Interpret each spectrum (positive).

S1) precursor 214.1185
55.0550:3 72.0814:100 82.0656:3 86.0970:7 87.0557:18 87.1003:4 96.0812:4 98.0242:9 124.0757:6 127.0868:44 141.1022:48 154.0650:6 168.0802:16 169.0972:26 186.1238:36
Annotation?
Ion formula C9H16N3O3+; adduct and structure open. Likely class: Carboxylic acids and derivatives. tR 115 s.
Peak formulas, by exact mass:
- 186.1238: C8H16N3O2+
- 169.0972: C8H13N2O2+
- 141.1022: C7H13N2O+
- 127.0868: C6H11N2O+
- 124.0757: C7H10NO+
- 98.0242: C4H4NO2+
- 96.0812: C6H10N+
- 87.0557: C3H7N2O+
- 86.0970: C5H12N+
- 72.0814: C4H10N+

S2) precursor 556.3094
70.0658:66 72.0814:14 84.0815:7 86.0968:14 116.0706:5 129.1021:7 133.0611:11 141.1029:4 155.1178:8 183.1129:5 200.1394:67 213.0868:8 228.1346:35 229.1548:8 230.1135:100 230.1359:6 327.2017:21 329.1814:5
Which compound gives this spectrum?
Likely formula C24H41N7O8 ([M+H]+, ion C24H42N7O8+). tR 129 s.
Peak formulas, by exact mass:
- 329.1814: C14H25N4O5+
- 230.1359: C7H16N7O2+
- 230.1135: C9H16N3O4+
- 229.1548: C11H21N2O3+
- 228.1346: C10H18N3O3+
- 213.0868: C9H13N2O4+
- 200.1394: C9H18N3O2+
- 183.1129: C9H15N2O2+
- 155.1178: C8H15N2O+
- 141.1029: C7H13N2O+
- 133.0611: C4H9N2O3+
- 129.1021: C6H13N2O+
- 116.0706: C5H10NO2+
- 86.0968: C5H12N+
- 84.0815: C5H10N+
- 72.0814: C4H10N+
- 70.0658: C4H8N+
Candidates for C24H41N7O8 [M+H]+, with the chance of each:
- 0.12 CCC(C)C(NC(=O)C(N)CC(N)=O)C(=O)NC(C(=O)N1CCCC1C(=O)NC(CC(N)=O)C(=O)O)C(C)C (in silico)
- 0.03 CC(C)CC(NC(=O)C(N)CC(N)=O)C(=O)NC(C(=O)N1CCCC1C(=O)NC(CC(N)=O)C(=O)O)C(C)C (in silico)
- 0.85 other

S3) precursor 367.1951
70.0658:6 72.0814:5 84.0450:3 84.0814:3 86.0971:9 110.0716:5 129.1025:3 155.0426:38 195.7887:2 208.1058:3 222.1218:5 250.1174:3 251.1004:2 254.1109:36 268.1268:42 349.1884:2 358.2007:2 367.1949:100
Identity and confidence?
Likely formula C15H28N4O5 ([M+Na]+, ion C15H28N4NaO5+). tR 117 s.
Peak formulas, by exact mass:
- 367.1949: precursor
- 268.1268: C10H19N3NaO4+
- 254.1109: C9H17N3NaO4+
- 251.1004: C10H16N2NaO4+
- 250.1174: C10H17N3NaO3+
- 222.1218: C9H17N3NaO2+
- 208.1058: C8H15N3NaO2+
- 155.0426: C4H8N2NaO3+
- 129.1025: C6H13N2O+
- 110.0716: C5H8N3+
- 86.0971: C5H12N+
- 84.0814: C5H10N+
- 84.0450: C4H6NO+
- 72.0814: C4H10N+
- 70.0658: C4H8N+

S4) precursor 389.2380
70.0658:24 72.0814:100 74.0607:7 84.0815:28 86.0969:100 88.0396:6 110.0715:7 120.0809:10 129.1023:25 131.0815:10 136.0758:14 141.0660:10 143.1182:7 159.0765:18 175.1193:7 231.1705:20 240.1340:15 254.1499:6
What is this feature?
Likely formula C17H32N4O6 ([M+H]+, ion C17H33N4O6+). Likely class: Polypeptides. tR 125 s.
Peak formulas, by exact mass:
- 254.1499: C12H20N3O3+
- 240.1340: C11H18N3O3+
- 231.1705: C11H23N2O3+
- 175.1193: C6H15N4O2+
- 159.0765: C6H11N2O3+
- 143.1182: C7H15N2O+
- 141.0660: C6H9N2O2+
- 136.0758: C8H10NO+
- 131.0815: C5H11N2O2+
- 129.1023: C6H13N2O+
- 120.0809: C8H10N+
- 110.0715: C5H8N3+
- 88.0396: C3H6NO2+
- 86.0969: C5H12N+
- 84.0815: C5H10N+
- 74.0607: C3H8NO+
- 72.0814: C4H10N+
- 70.0658: C4H8N+

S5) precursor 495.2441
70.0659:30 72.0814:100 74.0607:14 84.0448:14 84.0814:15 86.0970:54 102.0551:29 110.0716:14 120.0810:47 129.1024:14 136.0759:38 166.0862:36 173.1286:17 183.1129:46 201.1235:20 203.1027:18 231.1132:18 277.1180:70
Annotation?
Likely formula C23H34N4O8 ([M+H]+, ion C23H35N4O8+). tR 137 s.
Peak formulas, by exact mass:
- 277.1180: C14H17N2O4+
- 231.1132: C13H15N2O2+
- 203.1027: C8H15N2O4+
- 201.1235: C9H17N2O3+
- 183.1129: C9H15N2O2+
- 173.1286: C8H17N2O2+
- 166.0862: C9H12NO2+
- 136.0759: C8H10NO+
- 129.1024: C6H13N2O+
- 120.0810: C8H10N+
- 110.0716: C5H8N3+
- 102.0551: C4H8NO2+
- 86.0970: C5H12N+
- 84.0814: C5H10N+
- 84.0448: C4H6NO+
- 74.0607: C3H8NO+
- 72.0814: C4H10N+
- 70.0659: C4H8N+
Candidates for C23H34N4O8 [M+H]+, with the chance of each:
- 0.19 CC(C)C(N)C(=O)NC(C(=O)NC(CCC(=O)O)C(=O)NC(Cc1ccccc1)C(=O)O)C(C)O (in silico)
- 0.81 other

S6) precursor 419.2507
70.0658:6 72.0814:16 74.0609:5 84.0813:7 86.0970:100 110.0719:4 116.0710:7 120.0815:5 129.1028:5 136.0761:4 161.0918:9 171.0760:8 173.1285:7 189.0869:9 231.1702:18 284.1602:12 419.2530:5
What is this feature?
Likely formula C18H34N4O7 ([M+H]+, ion C18H35N4O7+). tR 126 s.
Peak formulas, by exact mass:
- 419.2530: precursor
- 284.1602: C13H22N3O4+
- 231.1702: C11H23N2O3+
- 189.0869: C7H13N2O4+
- 173.1285: C8H17N2O2+
- 171.0760: C7H11N2O3+
- 161.0918: C6H13N2O3+
- 136.0761: C8H10NO+
- 129.1028: C6H13N2O+
- 120.0815: C8H10N+
- 116.0710: C5H10NO2+
- 86.0970: C5H12N+
- 84.0813: C5H10N+
- 74.0609: C3H8NO+
- 72.0814: C4H10N+
- 70.0658: C4H8N+
Candidates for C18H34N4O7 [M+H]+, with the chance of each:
- 0.06 CC(C)CC(NC(=O)C(CO)NC(=O)C(N)C(C)O)C(=O)NC(C(=O)O)C(C)C (in silico)
- 0.05 CCC(C)C(NC(=O)C(CO)NC(=O)C(N)C(C)O)C(=O)NC(C(=O)O)C(C)C (in silico)
- 0.89 other

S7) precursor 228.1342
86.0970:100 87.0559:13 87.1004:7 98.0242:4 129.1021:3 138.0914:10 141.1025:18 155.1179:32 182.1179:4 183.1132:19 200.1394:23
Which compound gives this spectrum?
Ion formula C10H18N3O3+; adduct and structure open. Another ion of the same compound would help confirm this. tR 116 s.
Peak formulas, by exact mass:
- 200.1394: C9H18N3O2+
- 183.1132: C9H15N2O2+
- 155.1179: C8H15N2O+
- 141.1025: C7H13N2O+
- 138.0914: C8H12NO+
- 98.0242: C4H4NO2+
- 87.0559: C3H7N2O+
- 86.0970: C5H12N+

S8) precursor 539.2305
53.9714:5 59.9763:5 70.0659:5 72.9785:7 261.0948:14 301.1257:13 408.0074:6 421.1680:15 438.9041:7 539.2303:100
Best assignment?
Unassigned. tR 88 s.

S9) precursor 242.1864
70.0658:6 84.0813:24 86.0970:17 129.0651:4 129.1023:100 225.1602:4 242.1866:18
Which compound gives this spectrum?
Ion formula C12H24N3O2+; adduct and structure open. Likely class: Carboxylic acids and derivatives. tR 97 s.
Peak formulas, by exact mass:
- 242.1866: precursor
- 129.1023: C6H13N2O+
- 129.0651: C5H9N2O2+
- 86.0970: C5H12N+
- 84.0813: C5H10N+
- 70.0658: C4H8N+
Candidates, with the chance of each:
- 0.09 isoleucyl-lysine, CCC(C)C(N)C(=O)NC(CCCCN)C(=O)O as [M+H-H2O]+
- 0.08 3-(4-aminobutyl)-6-(2-methylpropyl)piperazine-2,5-dione, CC(C)CC1NC(=O)C(CCCCN)NC1=O as [M+H]+
- 0.83 other

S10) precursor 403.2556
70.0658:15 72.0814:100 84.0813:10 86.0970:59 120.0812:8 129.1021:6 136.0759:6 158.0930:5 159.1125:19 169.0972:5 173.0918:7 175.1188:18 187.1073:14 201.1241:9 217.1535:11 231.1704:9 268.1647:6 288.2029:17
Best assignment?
Likely formula C18H34N4O6 ([M+H]+, ion C18H35N4O6+). tR 128 s.
Peak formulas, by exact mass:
- 268.1647: C13H22N3O3+
- 231.1704: C11H23N2O3+
- 201.1241: C9H17N2O3+
- 187.1073: C8H15N2O3+
- 175.1188: C6H15N4O2+
- 173.0918: C7H13N2O3+
- 169.0972: C8H13N2O2+
- 159.1125: C7H15N2O2+
- 158.0930: C6H12N3O2+
- 136.0759: C8H10NO+
- 129.1021: C6H13N2O+
- 120.0812: C8H10N+
- 86.0970: C5H12N+
- 84.0813: C5H10N+
- 72.0814: C4H10N+
- 70.0658: C4H8N+

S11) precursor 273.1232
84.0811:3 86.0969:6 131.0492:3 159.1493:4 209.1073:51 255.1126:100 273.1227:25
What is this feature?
Likely formula C15H16N2O3 ([M+H]+, ion C15H17N2O3+). tR 135 s.
Peak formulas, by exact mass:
- 273.1227: precursor
- 255.1126: C15H15N2O2+
- 209.1073: C14H13N2+
- 86.0969: C5H12N+

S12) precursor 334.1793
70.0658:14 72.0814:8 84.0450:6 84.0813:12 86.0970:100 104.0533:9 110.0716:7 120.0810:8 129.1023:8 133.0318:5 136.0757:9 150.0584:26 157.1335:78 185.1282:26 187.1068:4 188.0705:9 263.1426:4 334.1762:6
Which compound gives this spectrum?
Likely formula C14H27N3O4S ([M+H]+, ion C14H28N3O4S+). tR 125 s.
Peak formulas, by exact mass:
- 334.1762: precursor
- 185.1282: C9H17N2O2+
- 157.1335: C8H17N2O+
- 150.0584: C5H12NO2S+
- 136.0757: C8H10NO+
- 133.0318: C5H9O2S+
- 129.1023: C6H13N2O+
- 120.0810: C8H10N+
- 110.0716: C5H8N3+
- 104.0533: C4H10NS+
- 86.0970: C5H12N+
- 84.0813: C5H10N+
- 84.0450: C4H6NO+
- 72.0814: C4H10N+
- 70.0658: C4H8N+
Candidates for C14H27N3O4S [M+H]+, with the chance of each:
- 0.30 Ala-Ile-Met, CCC(C)C(NC(=O)C(C)N)C(=O)NC(CCSC)C(=O)O
- 0.08 Ala-Leu-Met, CSCCC(NC(=O)C(CC(C)C)NC(=O)C(C)N)C(=O)O
- 0.62 other

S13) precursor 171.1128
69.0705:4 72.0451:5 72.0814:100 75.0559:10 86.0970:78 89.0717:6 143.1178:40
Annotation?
Ion formula C8H15N2O2+; adduct and structure open. tR 116 s.
Peak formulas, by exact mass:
- 143.1178: C7H15N2O+
- 89.0717: C3H9N2O+
- 86.0970: C5H12N+
- 75.0559: C2H7N2O+
- 72.0814: C4H10N+
- 72.0451: C3H6NO+
- 69.0705: C5H9+

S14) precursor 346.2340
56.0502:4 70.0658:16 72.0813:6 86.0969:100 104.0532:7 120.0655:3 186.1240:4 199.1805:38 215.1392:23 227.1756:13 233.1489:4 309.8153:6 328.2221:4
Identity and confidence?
Likely formula C16H31N3O5 ([M+H]+, ion C16H32N3O5+). Likely class: Polypeptides. tR 111 s.
Peak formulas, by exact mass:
- 227.1756: C12H23N2O2+
- 215.1392: C10H19N2O3+
- 199.1805: C11H23N2O+
- 186.1240: C8H16N3O2+
- 86.0969: C5H12N+
- 72.0813: C4H10N+
- 70.0658: C4H8N+

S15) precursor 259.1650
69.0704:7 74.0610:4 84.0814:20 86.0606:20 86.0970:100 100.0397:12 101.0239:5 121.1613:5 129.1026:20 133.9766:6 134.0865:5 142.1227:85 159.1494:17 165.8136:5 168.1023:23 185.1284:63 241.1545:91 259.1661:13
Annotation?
Likely formula C12H22N2O4 ([M+H]+, ion C12H23N2O4+). Likely class: Carboxylic acids and derivatives. tR 88 s.
Peak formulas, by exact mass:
- 259.1661: precursor
- 241.1545: C12H21N2O3+
- 185.1284: C9H17N2O2+
- 168.1023: C9H14NO2+
- 159.1494: C8H19N2O+
- 142.1227: C8H16NO+
- 129.1026: C6H13N2O+
- 101.0239: C4H5O3+
- 100.0397: C4H6NO2+
- 86.0970: C5H12N+
- 86.0606: C4H8NO+
- 84.0814: C5H10N+
- 74.0610: C3H8NO+
- 69.0704: C5H9+
Candidates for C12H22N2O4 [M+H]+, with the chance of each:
- 0.22 CCC(=O)NCCCCCNC(=O)CCC(=O)O (in silico)
- 0.78 other

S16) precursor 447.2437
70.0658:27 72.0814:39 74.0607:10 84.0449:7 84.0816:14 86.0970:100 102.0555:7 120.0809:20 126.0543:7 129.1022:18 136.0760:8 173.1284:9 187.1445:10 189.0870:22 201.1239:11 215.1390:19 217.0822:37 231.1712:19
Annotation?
Likely formula C19H34N4O8 ([M+H]+, ion C19H35N4O8+). tR 130 s.
Peak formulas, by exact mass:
- 231.1712: C11H23N2O3+
- 217.0822: C8H13N2O5+
- 215.1390: C10H19N2O3+
- 201.1239: C9H17N2O3+
- 189.0870: C7H13N2O4+
- 187.1445: C9H19N2O2+
- 173.1284: C8H17N2O2+
- 136.0760: C8H10NO+
- 129.1022: C6H13N2O+
- 126.0543: C6H8NO2+
- 120.0809: C8H10N+
- 102.0555: C4H8NO2+
- 86.0970: C5H12N+
- 84.0816: C5H10N+
- 84.0449: C4H6NO+
- 74.0607: C3H8NO+
- 72.0814: C4H10N+
- 70.0658: C4H8N+

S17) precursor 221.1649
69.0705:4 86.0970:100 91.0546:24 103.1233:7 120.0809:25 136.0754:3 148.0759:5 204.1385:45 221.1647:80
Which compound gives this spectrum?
Likely formula C13H20N2O ([M+H]+, ion C13H21N2O+). tR 86 s.
Peak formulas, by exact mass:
- 221.1647: precursor
- 204.1385: C13H18NO+
- 148.0759: C9H10NO+
- 120.0809: C8H10N+
- 103.1233: C5H15N2+
- 91.0546: C7H7+
- 86.0970: C5H12N+
- 69.0705: C5H9+
Candidates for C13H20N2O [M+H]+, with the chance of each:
- 0.23 N-(5-aminopentyl)-2-phenylacetamide, NCCCCCNC(=O)Cc1ccccc1 (in silico)
- 0.77 other

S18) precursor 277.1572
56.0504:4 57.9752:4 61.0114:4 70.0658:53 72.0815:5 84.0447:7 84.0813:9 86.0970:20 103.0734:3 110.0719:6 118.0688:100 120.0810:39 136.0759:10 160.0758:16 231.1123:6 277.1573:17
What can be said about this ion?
Likely formula C12H24N2O3S ([M+H]+, ion C12H25N2O3S+). Likely class: Carboxylic acids and derivatives. tR 120 s.
Peak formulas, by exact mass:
- 277.1573: precursor
- 136.0759: C8H10NO+
- 120.0810: C8H10N+
- 118.0688: C5H12NS+
- 86.0970: C5H12N+
- 84.0813: C5H10N+
- 84.0447: C4H6NO+
- 72.0815: C4H10N+
- 70.0658: C4H8N+
- 61.0114: C2H5S+

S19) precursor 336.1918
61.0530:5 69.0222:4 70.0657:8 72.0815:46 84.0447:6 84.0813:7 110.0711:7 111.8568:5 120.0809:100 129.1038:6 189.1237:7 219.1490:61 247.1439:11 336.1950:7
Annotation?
Likely formula C17H25N3O4 ([M+H]+, ion C17H26N3O4+). tR 100 s.
Peak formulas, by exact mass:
- 336.1950: precursor
- 247.1439: C14H19N2O2+
- 219.1490: C13H19N2O+
- 189.1237: C8H17N2O3+
- 120.0809: C8H10N+
- 110.0711: C5H8N3+
- 84.0813: C5H10N+
- 84.0447: C4H6NO+
- 72.0815: C4H10N+
- 70.0657: C4H8N+
Candidates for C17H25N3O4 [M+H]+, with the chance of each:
- 0.45 Phe-Val-Ala, CC(NC(=O)C(NC(=O)C(N)Cc1ccccc1)C(C)C)C(=O)O
- 0.08 Phe-Ala-Val, CC(NC(=O)C(N)Cc1ccccc1)C(=O)NC(C(=O)O)C(C)C
- 0.47 other

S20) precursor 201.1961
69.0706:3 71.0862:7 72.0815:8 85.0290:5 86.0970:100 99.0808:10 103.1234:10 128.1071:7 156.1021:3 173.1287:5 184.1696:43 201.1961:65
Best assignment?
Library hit: CCCCCC(=O)NCCCCCN; C11H24N2O; [M+H]+. tR 132 s.
Peak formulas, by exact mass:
- 201.1961: precursor
- 184.1696: C11H22NO+
- 128.1071: C7H14NO+ from *CNC(=O)CCCCC
- 103.1234: C5H15N2+ from *NCCCCCN
- 99.0808: C6H11O+ from *C(=O)CCCCC
- 86.0970: C5H12N+ from *CCCCCN
- 71.0862: C5H11+ from *CCCCC
- 69.0706: C5H9+

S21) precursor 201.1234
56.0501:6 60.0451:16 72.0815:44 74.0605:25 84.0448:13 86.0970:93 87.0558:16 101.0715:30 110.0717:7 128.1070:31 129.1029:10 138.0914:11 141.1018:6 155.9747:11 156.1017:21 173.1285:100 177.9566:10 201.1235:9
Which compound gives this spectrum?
Ion formula C9H17N2O3+; adduct and structure open. Likely class: Carboxylic acids and derivatives. Possibly formed in the source. tR 112 s.
Peak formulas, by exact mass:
- 201.1235: precursor
- 173.1285: C8H17N2O2+
- 156.1017: C8H14NO2+
- 141.1018: C7H13N2O+
- 138.0914: C8H12NO+
- 129.1029: C6H13N2O+
- 128.1070: C7H14NO+
- 101.0715: C4H9N2O+
- 87.0558: C3H7N2O+
- 86.0970: C5H12N+
- 84.0448: C4H6NO+
- 74.0605: C3H8NO+
- 72.0815: C4H10N+
- 60.0451: C2H6NO+
- 56.0501: C3H6N+

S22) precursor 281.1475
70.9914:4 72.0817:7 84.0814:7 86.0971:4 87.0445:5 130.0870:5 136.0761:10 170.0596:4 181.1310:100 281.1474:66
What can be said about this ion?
Likely formula C12H22N2O4 ([M+Na]+, ion C12H22N2NaO4+). Likely class: Carboxylic acids and derivatives. Another ion of the same compound would help confirm this. tR 87 s.
Peak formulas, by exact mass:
- 281.1474: precursor
- 181.1310: C8H18N2NaO+
- 136.0761: C8H10NO+
- 130.0870: C6H12NO2+
- 87.0445: C4H7O2+
- 86.0971: C5H12N+
- 84.0814: C5H10N+
- 72.0817: C4H10N+

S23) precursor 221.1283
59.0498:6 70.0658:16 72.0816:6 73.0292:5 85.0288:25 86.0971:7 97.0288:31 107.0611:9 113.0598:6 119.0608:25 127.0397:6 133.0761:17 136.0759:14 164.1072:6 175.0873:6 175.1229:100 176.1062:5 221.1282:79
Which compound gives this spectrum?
Ion formula C12H17N2O2+; adduct and structure open. tR 129 s.
Peak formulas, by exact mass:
- 221.1282: precursor
- 175.1229: C11H15N2+
- 175.0873: C10H11N2O+
- 164.1072: C10H14NO+
- 136.0759: C8H10NO+
- 133.0761: C8H9N2+
- 119.0608: C7H7N2+
- 113.0598: C6H9O2+
- 107.0611: C6H7N2+
- 97.0288: C5H5O2+
- 86.0971: C5H12N+
- 85.0288: C4H5O2+
- 73.0292: C3H5O2+
- 72.0816: C4H10N+
- 70.0658: C4H8N+
- 59.0498: C3H7O+

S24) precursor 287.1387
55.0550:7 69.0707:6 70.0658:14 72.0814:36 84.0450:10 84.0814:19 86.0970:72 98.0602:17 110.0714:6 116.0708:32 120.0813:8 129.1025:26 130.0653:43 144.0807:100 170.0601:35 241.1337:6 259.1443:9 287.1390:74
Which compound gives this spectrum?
Ion formula C16H19N2O3+; adduct and structure open. Likely class: Carboxylic acids and derivatives. tR 133 s.
Peak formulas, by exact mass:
- 287.1390: precursor
- 259.1443: C15H19N2O2+
- 241.1337: C15H17N2O+
- 170.0601: C11H8NO+
- 144.0807: C10H10N+
- 130.0653: C9H8N+
- 129.1025: C6H13N2O+
- 120.0813: C8H10N+
- 116.0708: C5H10NO2+
- 98.0602: C5H8NO+
- 86.0970: C5H12N+
- 84.0814: C5H10N+
- 84.0450: C4H6NO+
- 72.0814: C4H10N+
- 70.0658: C4H8N+
- 69.0707: C5H9+
- 55.0550: C4H7+

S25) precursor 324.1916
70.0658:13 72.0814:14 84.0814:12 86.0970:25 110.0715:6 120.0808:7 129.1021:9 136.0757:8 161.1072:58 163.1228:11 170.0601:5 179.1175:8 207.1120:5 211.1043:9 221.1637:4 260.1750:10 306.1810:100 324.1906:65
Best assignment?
Likely formula C16H25N3O4 ([M+H]+, ion C16H26N3O4+). Likely class: Carboxylic acids and derivatives. tR 132 s.
Peak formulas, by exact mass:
- 324.1906: precursor
- 306.1810: C16H24N3O3+
- 260.1750: C15H22N3O+
- 179.1175: C10H15N2O+
- 170.0601: C11H8NO+
- 163.1228: C10H15N2+
- 161.1072: C10H13N2+
- 136.0757: C8H10NO+
- 129.1021: C6H13N2O+
- 120.0808: C8H10N+
- 110.0715: C5H8N3+
- 86.0970: C5H12N+
- 84.0814: C5H10N+
- 72.0814: C4H10N+
- 70.0658: C4H8N+

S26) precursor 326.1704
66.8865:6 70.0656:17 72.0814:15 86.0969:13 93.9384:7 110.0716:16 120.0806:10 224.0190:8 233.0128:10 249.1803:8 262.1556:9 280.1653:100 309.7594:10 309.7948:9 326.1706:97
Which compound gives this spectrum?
Tentative composition C15H24N3O5+. tR 95 s.
Peak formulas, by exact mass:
- 326.1706: precursor
- 280.1653: C14H22N3O3+
- 262.1556: C14H20N3O2+
- 120.0806: C8H10N+
- 110.0716: C5H8N3+
- 86.0969: C5H12N+
- 72.0814: C4H10N+
- 70.0656: C4H8N+
Candidates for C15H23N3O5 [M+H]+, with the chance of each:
- 0.18 O=C(O)CCCCCCCC(=O)NC(Cc1cnc[nH]1)C(=O)O (in silico)
- 0.82 other

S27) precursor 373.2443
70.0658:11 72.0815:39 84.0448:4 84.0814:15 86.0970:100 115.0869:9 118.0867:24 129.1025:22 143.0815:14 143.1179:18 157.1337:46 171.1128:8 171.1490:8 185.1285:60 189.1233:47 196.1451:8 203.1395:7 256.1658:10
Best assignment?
Likely formula C17H32N4O5 ([M+H]+, ion C17H33N4O5+). tR 117 s.
Peak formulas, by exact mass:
- 256.1658: C12H22N3O3+
- 203.1395: C9H19N2O3+
- 196.1451: C10H18N3O+
- 189.1233: C8H17N2O3+
- 185.1285: C9H17N2O2+
- 171.1490: C9H19N2O+
- 171.1128: C8H15N2O2+
- 157.1337: C8H17N2O+
- 143.1179: C7H15N2O+
- 143.0815: C6H11N2O2+
- 129.1025: C6H13N2O+
- 118.0867: C5H12NO2+
- 115.0869: C5H11N2O+
- 86.0970: C5H12N+
- 84.0814: C5H10N+
- 84.0448: C4H6NO+
- 72.0815: C4H10N+
- 70.0658: C4H8N+

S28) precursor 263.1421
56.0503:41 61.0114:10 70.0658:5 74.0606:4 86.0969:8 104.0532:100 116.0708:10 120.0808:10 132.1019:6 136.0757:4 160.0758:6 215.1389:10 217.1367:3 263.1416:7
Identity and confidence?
Likely formula C11H22N2O3S ([M+H]+, ion C11H23N2O3S+). Likely class: Carboxylic acids and derivatives. tR 92 s.
Peak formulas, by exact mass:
- 263.1416: precursor
- 215.1389: C10H19N2O3+
- 132.1019: C6H14NO2+
- 120.0808: C8H10N+
- 116.0708: C5H10NO2+
- 104.0532: C4H10NS+
- 86.0969: C5H12N+
- 74.0606: C3H8NO+
- 70.0658: C4H8N+
- 61.0114: C2H5S+
- 56.0503: C3H6N+
Candidates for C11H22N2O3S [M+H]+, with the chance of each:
- 0.30 methionylisoleucine, CCC(C)C(NC(=O)C(N)CCSC)C(=O)O
- 0.17 Met-Leu, CSCCC(N)C(=O)NC(CC(C)C)C(=O)O
- 0.53 other

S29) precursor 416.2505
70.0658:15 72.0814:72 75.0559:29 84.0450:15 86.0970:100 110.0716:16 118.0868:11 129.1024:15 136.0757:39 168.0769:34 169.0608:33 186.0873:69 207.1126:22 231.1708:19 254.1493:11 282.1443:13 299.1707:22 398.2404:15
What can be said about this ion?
Likely formula C18H33N5O6 ([M+H]+, ion C18H34N5O6+). tR 117 s.
Peak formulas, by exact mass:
- 398.2404: C18H32N5O5+
- 299.1707: C13H23N4O4+
- 282.1443: C13H20N3O4+
- 254.1493: C12H20N3O3+
- 231.1708: C11H23N2O3+
- 207.1126: C11H15N2O2+
- 186.0873: C7H12N3O3+
- 169.0608: C7H9N2O3+
- 168.0769: C7H10N3O2+
- 136.0757: C8H10NO+
- 129.1024: C6H13N2O+
- 118.0868: C5H12NO2+
- 110.0716: C5H8N3+
- 86.0970: C5H12N+
- 84.0450: C4H6NO+
- 75.0559: C2H7N2O+
- 72.0814: C4H10N+
- 70.0658: C4H8N+

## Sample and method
Source: Homo sapiens
Instrument: Q Exactive
This injection: clinical group: rheumatoid arthritis; treatment: anti-inflammatory diet; extract: methanol-water (1:1); time: visit T1; material: feces; method: C18 reverse phase, ESI positive, Q Exactive
Project: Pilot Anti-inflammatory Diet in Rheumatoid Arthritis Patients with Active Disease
Keywords: rheumatoid arthritis, diet
